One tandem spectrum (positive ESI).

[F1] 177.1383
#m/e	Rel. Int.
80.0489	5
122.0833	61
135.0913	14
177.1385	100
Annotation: Fragment formulas: 135.0913 C8H11N2+, 80.0489 C5H6N+. Likely formula C11H16N2 ([M+H]+, ion C11H17N2+). RT = 71 s

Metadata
Organism or sample type: Burkholderia multivorans
Mass spectrometer: impact II
Preparation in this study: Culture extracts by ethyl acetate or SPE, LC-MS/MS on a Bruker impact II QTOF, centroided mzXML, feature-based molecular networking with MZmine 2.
Time: 24 h
Treatment: untreated control
Strain: ATCC17616
Extract: solid-phase extraction
Medium: LB
Study: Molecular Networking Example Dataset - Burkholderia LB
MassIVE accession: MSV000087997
